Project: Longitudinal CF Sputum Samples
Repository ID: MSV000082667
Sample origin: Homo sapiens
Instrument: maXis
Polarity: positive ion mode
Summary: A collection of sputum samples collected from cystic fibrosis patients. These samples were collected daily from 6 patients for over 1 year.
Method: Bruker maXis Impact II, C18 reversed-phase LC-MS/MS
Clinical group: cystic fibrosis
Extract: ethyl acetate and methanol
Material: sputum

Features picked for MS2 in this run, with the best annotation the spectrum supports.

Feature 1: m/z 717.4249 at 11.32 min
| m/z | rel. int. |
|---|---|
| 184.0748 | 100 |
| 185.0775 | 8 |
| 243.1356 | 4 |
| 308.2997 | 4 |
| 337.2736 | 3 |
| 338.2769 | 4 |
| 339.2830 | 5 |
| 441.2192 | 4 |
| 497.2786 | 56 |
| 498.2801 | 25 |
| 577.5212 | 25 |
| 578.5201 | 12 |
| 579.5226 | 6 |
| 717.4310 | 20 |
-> No confident match or formula.

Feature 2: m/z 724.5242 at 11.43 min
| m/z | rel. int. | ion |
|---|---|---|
| 113.1359 | 11 |  |
| 119.0864 | 11 | C9H11+ |
| 164.0098 | 29 | C2H8NNaO4P+ |
| 184.0739 | 100 |  |
| 185.0742 | 15 |  |
| 337.2714 | 40 | C19H38NaO3+ |
| 339.2886 | 11 |  |
| 390.2790 | 13 |  |
| 583.5034 | 13 |  |
| 666.5005 | 11 |  |
| 681.4846 | 37 | C37H71NaO7P+ (C2H5N lost) |
| 682.4852 | 22 | C36H70NNaO7P+ (C3H6 lost) |
| 721.5989 | 11 |  |
| 724.5214 | 37 | precursor |
-> Composition C39H76NNaO7P+; not identified further. Class: Glycerophospholipids. Another ion of the same compound would help confirm this. Estimated probability 0.90.

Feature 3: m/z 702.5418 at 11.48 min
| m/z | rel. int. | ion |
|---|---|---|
| 109.1019 | 8 | C8H13+ |
| 135.1159 | 3 |  |
| 184.0727 | 100 |  |
| 266.2852 | 7 | C18H36N+ |
| 279.2656 | 6 |  |
| 299.0712 | 3 |  |
| 308.2931 | 4 |  |
| 339.2885 | 79 | C21H39O3+ |
| 340.2905 | 15 |  |
| 364.2594 | 11 |  |
| 561.5213 | 11 |  |
| 563.5569 | 5 |  |
| 642.4990 | 4 |  |
-> Composition C39H77NO7P+; not identified further. Estimated probability 1.00.

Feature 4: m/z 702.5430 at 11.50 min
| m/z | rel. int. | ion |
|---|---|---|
| 95.0862 | 5 | C7H11+ |
| 97.0663 | 4 |  |
| 97.1065 | 4 |  |
| 135.1176 | 4 | C10H15+ |
| 184.0736 | 100 |  |
| 265.2534 | 8 | C18H33O+ |
| 266.2826 | 5 |  |
| 279.2613 | 6 |  |
| 313.2796 | 5 |  |
| 339.2895 | 96 | C21H39O3+ |
| 340.2931 | 22 |  |
| 364.2612 | 13 | C18H39NO4P+ |
| 561.5303 | 5 |  |
| 641.5077 | 5 |  |
-> Composition C39H77NO7P+; not identified further. Class: Glycerophospholipids. Estimated probability 1.00.

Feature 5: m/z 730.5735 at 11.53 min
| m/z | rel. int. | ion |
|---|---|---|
| 146.9839 | 10 | C4H4O4P+ |
| 184.0737 | 100 |  |
| 185.0757 | 6 |  |
| 294.3167 | 7 | C20H40N+ |
| 307.3009 | 5 | C21H39O+ |
| 337.2753 | 19 | C21H37O3+ |
| 339.2874 | 56 |  |
| 340.2940 | 9 |  |
| 390.2720 | 8 |  |
| 392.2926 | 5 | C20H43NO4P+ |
| 545.4447 | 7 |  |
| 589.5461 | 7 |  |
| 669.4487 | 6 |  |
| 728.5250 | 7 |  |
-> Composition C41H81NO7P+; not identified further. Class: Glycerophospholipids. Estimated probability 1.00.

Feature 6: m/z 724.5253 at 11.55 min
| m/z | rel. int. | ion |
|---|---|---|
| 164.0084 | 11 | C2H8NNaO4P+ |
| 184.0750 | 100 |  |
| 185.0771 | 11 |  |
| 337.2715 | 11 | C19H38NaO3+ |
| 339.2842 | 23 |  |
| 441.2321 | 10 |  |
| 542.4807 | 10 |  |
| 587.5472 | 10 |  |
| 669.4506 | 10 |  |
| 681.4816 | 34 | C37H71NaO7P+ (C2H5N lost) |
| 682.4830 | 10 |  |
| 683.5027 | 11 |  |
| 721.5838 | 10 |  |
| 724.5272 | 43 | precursor |
-> Composition C39H76NNaO7P+; not identified further. Class: Glycerophospholipids. Another ion of the same compound would help confirm this. Estimated probability 0.92.

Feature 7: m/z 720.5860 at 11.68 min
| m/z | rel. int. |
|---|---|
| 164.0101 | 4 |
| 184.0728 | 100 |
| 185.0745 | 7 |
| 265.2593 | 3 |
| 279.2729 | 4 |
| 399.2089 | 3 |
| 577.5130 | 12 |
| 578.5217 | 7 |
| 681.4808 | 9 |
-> Level 3: PC O-32:0 | C40H82NO7P | [M+H]+.

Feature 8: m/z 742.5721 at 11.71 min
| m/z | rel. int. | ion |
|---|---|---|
| 164.0078 | 16 |  |
| 184.0750 | 100 |  |
| 265.2517 | 7 |  |
| 313.2939 | 7 |  |
| 411.2178 | 7 |  |
| 537.5148 | 9 |  |
| 599.5022 | 14 | C39H67O4+ (C3H14NO3P lost) |
| 603.5314 | 30 |  |
| 604.5349 | 12 |  |
| 605.5457 | 20 |  |
| 683.4924 | 7 |  |
| 697.4893 | 8 |  |
| 740.5141 | 6 |  |
| 742.5631 | 19 |  |
-> ether phosphatidylcholine; PC O-34:3; C42H80NO7P; [M+H]+.

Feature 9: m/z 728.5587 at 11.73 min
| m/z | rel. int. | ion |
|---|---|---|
| 135.1189 | 11 |  |
| 184.0738 | 92 |  |
| 265.2490 | 12 |  |
| 307.3038 | 15 |  |
| 337.2719 | 44 |  |
| 338.2764 | 11 |  |
| 339.2900 | 100 | C21H39O3+ |
| 340.2934 | 40 |  |
| 341.2979 | 10 |  |
| 390.2842 | 20 |  |
| 392.2943 | 30 |  |
| 523.4717 | 11 | C33H63O4+ |
| 589.5574 | 31 | C39H73O3+ (C2H6NO4P lost) |
| 669.4389 | 12 |  |
-> Composition C41H79NO7P+; not identified further. Estimated probability 1.00.

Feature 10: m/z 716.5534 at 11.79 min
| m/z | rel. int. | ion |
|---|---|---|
| 109.1161 | 6 |  |
| 173.1335 | 7 | C13H17+ |
| 184.0733 | 100 |  |
| 185.0739 | 7 |  |
| 239.2459 | 8 |  |
| 337.2696 | 18 |  |
| 338.2739 | 13 |  |
| 339.2873 | 19 |  |
| 340.2904 | 11 |  |
| 378.2746 | 7 |  |
| 482.3460 | 8 |  |
| 577.5217 | 29 | C37H69O4+ (C3H10NO3P lost) |
| 578.5110 | 20 |  |
| 578.5593 | 7 |  |
-> [M+H]+ of PC O-32:2, C40H78NO7P (rule-based lipid annotation).

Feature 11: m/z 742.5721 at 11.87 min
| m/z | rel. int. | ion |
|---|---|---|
| 99.1202 | 5 |  |
| 139.1499 | 6 |  |
| 164.0076 | 16 |  |
| 184.0737 | 100 |  |
| 185.0755 | 12 |  |
| 543.4735 | 5 |  |
| 599.4998 | 12 |  |
| 603.5323 | 26 |  |
| 605.5486 | 19 | C39H73O4+ (C3H8NO3P lost) |
| 683.4846 | 13 |  |
| 684.4922 | 10 |  |
| 697.4838 | 7 |  |
| 740.5353 | 6 |  |
| 742.5717 | 13 | precursor |
-> Level 3: PC O-34:3 | C42H80NO7P | [M+H]+. Sum composition; the individual chains are not resolved.

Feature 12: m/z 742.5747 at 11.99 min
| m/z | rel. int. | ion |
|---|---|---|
| 104.1101 | 6 |  |
| 146.9888 | 12 |  |
| 164.0083 | 6 |  |
| 184.0752 | 100 |  |
| 600.5063 | 6 |  |
| 603.5311 | 17 |  |
| 604.5235 | 8 |  |
| 605.5534 | 14 | C39H73O4+ (C3H8NO3P lost) |
| 605.6018 | 7 |  |
| 683.4940 | 7 |  |
| 684.4913 | 10 |  |
| 739.5390 | 6 |  |
| 740.5204 | 7 |  |
| 742.5776 | 14 | precursor |
-> Level 3: PC O-34:3 | C42H80NO7P | [M+H]+. Only the total of carbons and double bonds is known.

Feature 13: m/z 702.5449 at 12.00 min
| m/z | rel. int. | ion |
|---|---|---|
| 97.0666 | 6 |  |
| 121.1038 | 5 |  |
| 155.0117 | 6 | C3H8O5P+ |
| 184.0759 | 95 |  |
| 266.2846 | 7 | C18H36N+ |
| 267.3001 | 4 |  |
| 279.2729 | 6 |  |
| 339.2892 | 100 | C21H39O3+ |
| 340.2928 | 23 |  |
| 364.2625 | 4 |  |
| 365.2657 | 5 |  |
| 562.5311 | 5 | C33H73NO3P+ (C6H4O4 lost) |
| 645.3701 | 32 |  |
| 646.3678 | 12 |  |
-> Composition C39H77NO7P+; not identified further. Estimated probability 1.00.

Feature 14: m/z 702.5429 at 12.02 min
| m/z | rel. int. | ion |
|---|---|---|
| 149.1307 | 4 |  |
| 184.0737 | 88 |  |
| 279.2694 | 7 | C19H35O+ |
| 308.2943 | 4 | C20H38NO+ |
| 313.2723 | 6 |  |
| 314.2719 | 4 |  |
| 339.2892 | 100 | C21H39O3+ |
| 340.2894 | 22 |  |
| 364.2613 | 13 | C18H39NO4P+ |
| 365.2690 | 9 | C22H37O4+ |
| 561.5126 | 6 |  |
| 562.5273 | 6 |  |
| 645.3671 | 43 |  |
| 646.3719 | 17 |  |
-> Composition C39H77NO7P+; not identified further. Estimated probability 1.00.

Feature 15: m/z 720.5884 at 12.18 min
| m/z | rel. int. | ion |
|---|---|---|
| 164.0097 | 8 |  |
| 184.0740 | 100 |  |
| 185.0717 | 4 |  |
| 279.2635 | 3 |  |
| 314.2821 | 3 |  |
| 561.5195 | 5 |  |
| 577.5195 | 15 | C37H69O4+ (C3H14NO3P lost) |
| 578.5300 | 9 | C33H73NO4P+ (C7H10O3 lost) |
| 583.5029 | 3 |  |
| 604.5546 | 3 |  |
| 681.4844 | 15 |  |
| 717.4737 | 3 |  |
| 720.5864 | 12 | precursor |
-> [M+H]+ of PC O-32:0, C40H82NO7P (rule-based lipid annotation).

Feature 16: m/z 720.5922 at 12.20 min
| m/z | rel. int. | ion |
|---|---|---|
| 184.0748 | 100 |  |
| 185.0724 | 9 |  |
| 186.0810 | 7 |  |
| 261.2605 | 4 |  |
| 279.2744 | 9 |  |
| 341.3021 | 3 |  |
| 561.5216 | 4 |  |
| 577.5211 | 19 | C37H69O4+ (C3H14NO3P lost) |
| 578.5330 | 8 | C33H73NO4P+ (C7H10O3 lost) |
| 579.5321 | 3 |  |
| 681.4921 | 7 |  |
-> ether phosphatidylcholine; PC O-32:0; C40H82NO7P; [M+H]+. Sum composition; the individual chains are not resolved.

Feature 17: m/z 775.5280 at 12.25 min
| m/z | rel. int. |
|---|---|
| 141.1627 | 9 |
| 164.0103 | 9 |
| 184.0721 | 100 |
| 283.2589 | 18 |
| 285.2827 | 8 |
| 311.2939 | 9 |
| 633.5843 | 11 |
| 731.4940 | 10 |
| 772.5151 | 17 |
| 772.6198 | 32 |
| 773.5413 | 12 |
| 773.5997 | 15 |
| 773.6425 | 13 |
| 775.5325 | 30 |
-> Not annotated.

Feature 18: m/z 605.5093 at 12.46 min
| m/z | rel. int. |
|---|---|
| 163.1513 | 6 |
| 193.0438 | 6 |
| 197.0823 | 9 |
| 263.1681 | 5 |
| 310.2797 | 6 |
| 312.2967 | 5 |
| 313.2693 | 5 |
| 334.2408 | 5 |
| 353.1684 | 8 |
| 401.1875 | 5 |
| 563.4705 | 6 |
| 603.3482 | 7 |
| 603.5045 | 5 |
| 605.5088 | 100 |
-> Unknown.

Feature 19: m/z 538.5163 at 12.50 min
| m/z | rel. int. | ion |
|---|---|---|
| 95.0870 | 4 |  |
| 252.2668 | 10 |  |
| 256.2597 | 3 |  |
| 264.2681 | 100 | C18H34N+ |
| 265.2702 | 21 |  |
| 282.2773 | 22 |  |
| 283.2879 | 9 |  |
-> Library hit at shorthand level: Cer 18:1;O2/16:0 | C34H67NO3 | [M+H]+. Double-bond positions are not determined.

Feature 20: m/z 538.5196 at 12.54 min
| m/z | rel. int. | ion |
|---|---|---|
| 252.2689 | 12 | C17H34N+ |
| 264.2690 | 100 | C18H34N+ |
| 265.2719 | 26 |  |
| 282.2786 | 16 | C18H36NO+ |
| 283.2806 | 3 |  |
-> Lipid: Cer 18:1;O2/16:0 (C34H67NO3, [M+H]+).

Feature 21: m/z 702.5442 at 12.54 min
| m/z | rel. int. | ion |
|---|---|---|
| 97.0671 | 5 |  |
| 164.0079 | 5 |  |
| 179.1839 | 5 |  |
| 184.0735 | 100 |  |
| 265.2658 | 5 |  |
| 266.2841 | 7 | C18H36N+ |
| 267.2866 | 6 |  |
| 339.2891 | 80 | C21H39O3+ |
| 340.2888 | 13 |  |
| 341.3015 | 11 |  |
| 364.2599 | 17 | C22H36O4+• |
| 421.3145 | 5 |  |
| 462.2986 | 6 | C23H45NO6P+ |
| 561.5224 | 5 | C37H69O3+ (C2H8NO4P lost) |
-> Composition C39H77NO7P+; not identified further. Estimated probability 1.00.

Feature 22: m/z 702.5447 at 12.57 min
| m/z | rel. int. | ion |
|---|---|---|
| 83.0882 | 5 |  |
| 109.1016 | 8 | C8H13+ |
| 123.1224 | 8 |  |
| 135.1201 | 10 |  |
| 184.0748 | 100 |  |
| 185.0756 | 5 |  |
| 233.1520 | 5 |  |
| 247.2376 | 6 |  |
| 266.2865 | 19 | C18H36N+ |
| 279.2670 | 16 |  |
| 339.2894 | 89 | C21H39O3+ |
| 340.2915 | 22 |  |
| 561.5150 | 7 |  |
| 562.5236 | 11 | C36H68NO3+ (C3H9O4P lost) |
-> Composition C39H77NO7P+; not identified further. Class: Glycerophospholipids. Estimated probability 1.00.

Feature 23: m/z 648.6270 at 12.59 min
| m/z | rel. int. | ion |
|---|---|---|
| 125.0629 | 5 |  |
| 158.9666 | 4 |  |
| 207.0082 | 4 |  |
| 252.2663 | 21 |  |
| 253.2775 | 5 |  |
| 264.2704 | 100 | C18H34N+ |
| 265.2750 | 11 |  |
| 282.2777 | 27 |  |
| 283.2866 | 4 |  |
| 293.1481 | 4 |  |
| 587.5013 | 4 |  |
| 630.6187 | 6 | C42H80NO2+ (H2O lost) |
| 631.6552 | 6 |  |
| 632.6399 | 7 |  |
-> Level 3: Cer 18:1;O2/24:1 | C42H81NO3 | [M+H]+. Double-bond positions are not determined.

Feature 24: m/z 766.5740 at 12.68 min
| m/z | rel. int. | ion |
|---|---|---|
| 86.0991 | 7 |  |
| 120.9691 | 8 | C2H2O4P+ |
| 121.1169 | 7 |  |
| 125.0048 | 7 |  |
| 164.0089 | 34 |  |
| 184.0759 | 100 |  |
| 563.5452 | 10 |  |
| 625.5074 | 7 |  |
| 627.5241 | 15 |  |
| 707.4962 | 22 |  |
| 708.4991 | 11 | C40H71NO7P+ (C4H10 lost) |
| 709.5181 | 20 | C41H74O7P+ (C3H7N lost) |
| 725.5166 | 6 |  |
| 766.5757 | 20 | precursor |
-> Composition C44H81NO7P+; not identified further. Estimated probability 0.98.

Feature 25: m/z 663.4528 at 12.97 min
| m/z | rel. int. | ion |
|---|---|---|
| 181.0847 | 3 |  |
| 282.2933 | 3 |  |
| 384.1425 | 3 |  |
| 439.2001 | 35 |  |
| 440.2000 | 7 |  |
| 495.2656 | 100 | C30H40O4P+ (C12H24 lost) |
| 496.2704 | 26 |  |
| 497.2782 | 3 |  |
| 551.3306 | 82 | C34H48O4P+ (C8H16 lost) |
| 552.3301 | 30 |  |
| 553.3245 | 6 |  |
| 607.3920 | 29 | C38H56O4P+ (C4H8 lost) |
| 608.3965 | 15 |  |
| 663.4508 | 16 | precursor |
-> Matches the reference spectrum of Tris(2,4-di-tert-butylphenyl)phosphate. Formula C42H63O4P, ion [M+H]+, structure CC(C)(C)c1ccc(OP(=O)(Oc2ccc(C(C)(C)C)cc2C(C)(C)C)Oc2ccc(C(C)(C)C)cc2C(C)(C)C)c(C(C)(C)C)c1.

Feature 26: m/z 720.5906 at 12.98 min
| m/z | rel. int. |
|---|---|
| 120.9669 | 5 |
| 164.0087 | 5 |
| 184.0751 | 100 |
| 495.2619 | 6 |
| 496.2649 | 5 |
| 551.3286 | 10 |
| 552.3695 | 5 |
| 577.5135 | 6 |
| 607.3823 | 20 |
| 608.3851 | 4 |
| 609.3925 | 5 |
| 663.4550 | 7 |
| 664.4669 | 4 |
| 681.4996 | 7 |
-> [M+H]+ of PC O-32:0, C40H82NO7P (rule-based lipid annotation).

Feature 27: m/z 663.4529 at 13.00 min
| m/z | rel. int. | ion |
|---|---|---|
| 383.1386 | 5 |  |
| 439.2024 | 26 | C26H32O4P+ |
| 440.2035 | 7 |  |
| 495.2643 | 100 |  |
| 496.2690 | 27 |  |
| 497.2715 | 5 |  |
| 551.3280 | 76 | C34H48O4P+ (C8H16 lost) |
| 552.3312 | 28 |  |
| 553.3342 | 5 |  |
| 607.3917 | 42 | C38H56O4P+ (C4H8 lost) |
| 608.3937 | 18 |  |
| 663.4538 | 20 | precursor |
-> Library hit: Tris(2,4-di-tert-butylphenyl)phosphate; C42H63O4P; [M+H]+; CC(C)(C)c1ccc(OP(=O)(Oc2ccc(C(C)(C)C)cc2C(C)(C)C)Oc2ccc(C(C)(C)C)cc2C(C)(C)C)c(C(C)(C)C)c1.

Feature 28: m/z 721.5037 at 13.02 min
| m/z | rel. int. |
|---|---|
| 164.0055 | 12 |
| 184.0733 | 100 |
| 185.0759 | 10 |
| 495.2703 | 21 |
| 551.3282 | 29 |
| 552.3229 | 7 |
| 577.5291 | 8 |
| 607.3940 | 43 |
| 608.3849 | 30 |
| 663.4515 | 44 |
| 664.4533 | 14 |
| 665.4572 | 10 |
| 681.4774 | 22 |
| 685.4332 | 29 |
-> No confident match or formula.

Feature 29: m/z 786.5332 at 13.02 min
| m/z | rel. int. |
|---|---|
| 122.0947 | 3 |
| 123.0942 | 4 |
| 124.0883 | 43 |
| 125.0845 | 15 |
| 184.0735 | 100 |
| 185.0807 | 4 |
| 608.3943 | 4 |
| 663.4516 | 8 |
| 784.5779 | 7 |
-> Unassigned.

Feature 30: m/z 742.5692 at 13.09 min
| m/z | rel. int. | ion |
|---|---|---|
| 83.0631 | 3 |  |
| 184.0738 | 100 |  |
| 185.0743 | 5 |  |
| 265.2551 | 5 | C18H33O+ |
| 267.2702 | 5 | C18H35O+ |
| 339.2878 | 3 |  |
| 537.5206 | 4 |  |
| 603.5384 | 27 | C39H71O4+ (C3H10NO3P lost) |
| 604.5375 | 10 |  |
| 605.5467 | 29 |  |
| 683.4891 | 7 |  |
| 684.5187 | 3 |  |
| 740.5625 | 5 |  |
| 742.5609 | 5 |  |
-> Lipid: PC O-34:3 (C42H80NO7P, [M+H]+). Sum composition; the individual chains are not resolved.

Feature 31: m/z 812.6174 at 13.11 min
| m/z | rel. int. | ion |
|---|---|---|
| 146.9807 | 11 |  |
| 149.0900 | 3 |  |
| 184.0740 | 100 |  |
| 185.0762 | 5 |  |
| 207.9982 | 14 |  |
| 264.2656 | 6 |  |
| 605.5453 | 5 |  |
| 627.5335 | 7 | C41H71O4+ (C5H16NO4P lost) |
| 628.5356 | 4 |  |
| 751.5163 | 5 |  |
| 755.4897 | 4 |  |
| 808.5893 | 4 |  |
| 809.5890 | 4 |  |
| 810.6061 | 7 |  |
-> C46H87NO8P+; most likely C46H86NO8P as [M+H]+. No structure assigned. Estimated probability 0.91.

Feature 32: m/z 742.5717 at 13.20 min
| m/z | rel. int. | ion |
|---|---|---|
| 184.0739 | 100 |  |
| 185.0753 | 4 |  |
| 603.5350 | 9 | C39H71O4+ (C3H10NO3P lost) |
| 604.5339 | 5 | C38H70NO4+ (C4H11O3P lost) |
| 605.5468 | 11 |  |
| 683.4952 | 10 |  |
| 684.4980 | 6 | C38H71NO7P+ (C4H10 lost) |
| 740.5575 | 4 |  |
| 742.5704 | 8 | precursor |
-> C42H81NO7P+; most likely C42H80NO7P as [M+H]+. No structure assigned. Estimated probability 0.92.

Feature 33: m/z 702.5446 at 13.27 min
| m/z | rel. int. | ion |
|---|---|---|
| 184.0736 | 100 |  |
| 185.0773 | 6 |  |
| 313.2746 | 3 |  |
| 339.2873 | 23 |  |
| 340.2918 | 7 |  |
| 364.2647 | 7 |  |
| 561.5279 | 5 | C37H69O3+ (C2H8NO4P lost) |
| 563.5388 | 4 | C37H71O3+ (C2H6NO4P lost) |
-> Composition C39H77NO7P+; not identified further. Class: Glycerophospholipids. Estimated probability 0.96.
